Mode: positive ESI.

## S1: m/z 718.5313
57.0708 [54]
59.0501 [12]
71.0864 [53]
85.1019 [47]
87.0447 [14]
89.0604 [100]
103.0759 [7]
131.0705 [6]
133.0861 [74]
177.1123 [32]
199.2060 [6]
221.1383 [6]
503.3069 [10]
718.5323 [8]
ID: C35H76NO13+; most likely C35H72O13 as [M+NH4]+. No structure assigned. Class: Organooxygen compounds. Energy setting: 27.5.
Assigned peaks: m/z 718.5323 C35H76NO13+ (precursor); m/z 503.3069 C22H47O12+; m/z 221.1383 C10H21O5+; m/z 199.2060 C13H27O+; m/z 177.1123 C8H17O4+; m/z 133.0861 C6H13O3+; m/z 131.0705 C6H11O3+; m/z 103.0759 C5H11O2+; m/z 89.0604 C4H9O2+; m/z 87.0447 C4H7O2+; m/z 85.1019 C6H13+; m/z 71.0864 C5H11+; m/z 59.0501 C3H7O+; m/z 57.0708 C4H9+
Possible structures for C35H72O13 [M+NH4]+ (probability): CCCCCCCCCCCOCCOCCOCCOCCOCCOCCOCCOCCOCCOCCOCCOCCO, p=0.48; something else, p=0.52

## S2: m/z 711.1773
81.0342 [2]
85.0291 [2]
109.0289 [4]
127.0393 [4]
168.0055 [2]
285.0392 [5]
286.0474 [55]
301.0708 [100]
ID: Ion formula C31H35O19+; adduct and structure open. Energy setting: 27.5.
Assigned peaks: m/z 301.0708 C16H13O6+; m/z 286.0474 C15H10O6+•; m/z 285.0392 C15H9O6+

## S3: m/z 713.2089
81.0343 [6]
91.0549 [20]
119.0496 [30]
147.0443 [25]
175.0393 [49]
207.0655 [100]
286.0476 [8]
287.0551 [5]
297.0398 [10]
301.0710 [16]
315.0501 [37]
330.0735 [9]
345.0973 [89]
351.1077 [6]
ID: Ion formula C35H37O16+; adduct and structure open. Class: Flavonoids. Energy setting: 27.5.
Assigned peaks: m/z 351.1077 C17H19O8+; m/z 345.0973 C18H17O7+; m/z 315.0501 C16H11O7+; m/z 301.0710 C16H13O6+; m/z 297.0398 C16H9O6+; m/z 287.0551 C15H11O6+; m/z 207.0655 C11H11O4+; m/z 175.0393 C10H7O3+; m/z 147.0443 C9H7O2+; m/z 119.0496 C8H7O+; m/z 91.0549 C7H7+; m/z 81.0343 C5H5O+

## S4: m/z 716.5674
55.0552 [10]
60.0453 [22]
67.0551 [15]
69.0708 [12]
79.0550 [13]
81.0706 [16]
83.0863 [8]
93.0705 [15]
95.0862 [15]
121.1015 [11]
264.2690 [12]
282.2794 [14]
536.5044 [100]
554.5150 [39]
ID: Ion formula C40H78NO9+; adduct and structure open. Class: Sphingolipids. Energy setting: 27.5.
Assigned peaks: m/z 554.5150 C34H68NO4+; m/z 536.5044 C34H66NO3+; m/z 282.2794 C18H36NO+; m/z 264.2690 C18H34N+; m/z 121.1015 C9H13+; m/z 95.0862 C7H11+; m/z 93.0705 C7H9+; m/z 83.0863 C6H11+; m/z 81.0706 C6H9+; m/z 79.0550 C6H7+; m/z 69.0708 C5H9+; m/z 67.0551 C5H7+; m/z 60.0453 C2H6NO+; m/z 55.0552 C4H7+

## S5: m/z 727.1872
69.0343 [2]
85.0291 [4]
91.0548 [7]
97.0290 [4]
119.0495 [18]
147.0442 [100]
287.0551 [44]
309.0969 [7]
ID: Ion formula C35H35O17+; adduct and structure open. Class: Flavonoids. Energy setting: 27.5.
Assigned peaks: m/z 309.0969 C15H17O7+; m/z 287.0551 C15H11O6+; m/z 147.0442 C9H7O2+; m/z 119.0495 C8H7O+; m/z 91.0548 C7H7+

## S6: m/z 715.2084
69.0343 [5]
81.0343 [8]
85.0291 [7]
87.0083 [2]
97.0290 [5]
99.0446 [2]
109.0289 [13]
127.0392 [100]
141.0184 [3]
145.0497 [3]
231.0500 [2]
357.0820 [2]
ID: Ion formula probably C31H39O19+. Energy setting: 27.5.
Assigned peaks: m/z 127.0392 C6H7O3+; m/z 109.0289 C6H5O2+; m/z 97.0290 C5H5O2+; m/z 85.0291 C4H5O2+; m/z 81.0343 C5H5O+; m/z 69.0343 C4H5O+

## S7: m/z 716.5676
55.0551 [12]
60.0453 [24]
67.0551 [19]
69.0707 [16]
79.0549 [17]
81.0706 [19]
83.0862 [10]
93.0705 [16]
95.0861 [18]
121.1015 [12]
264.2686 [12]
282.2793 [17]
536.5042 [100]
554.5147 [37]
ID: Ion formula C40H78NO9+; adduct and structure open. Class: Sphingolipids. Energy setting: 27.5.
Assigned peaks: m/z 554.5147 C34H68NO4+; m/z 536.5042 C34H66NO3+; m/z 282.2793 C18H36NO+; m/z 264.2686 C18H34N+; m/z 121.1015 C9H13+; m/z 95.0861 C7H11+; m/z 93.0705 C7H9+; m/z 83.0862 C6H11+; m/z 81.0706 C6H9+; m/z 79.0549 C6H7+; m/z 69.0707 C5H9+; m/z 67.0551 C5H7+; m/z 60.0453 C2H6NO+; m/z 55.0551 C4H7+

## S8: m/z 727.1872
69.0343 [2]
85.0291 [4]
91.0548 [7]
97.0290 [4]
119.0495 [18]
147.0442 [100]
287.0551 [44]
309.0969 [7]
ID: Ion formula C35H35O17+; adduct and structure open. Energy setting: 27.5.
Assigned peaks: m/z 309.0969 C15H17O7+; m/z 287.0551 C15H11O6+; m/z 147.0442 C9H7O2+; m/z 119.0495 C8H7O+; m/z 91.0548 C7H7+
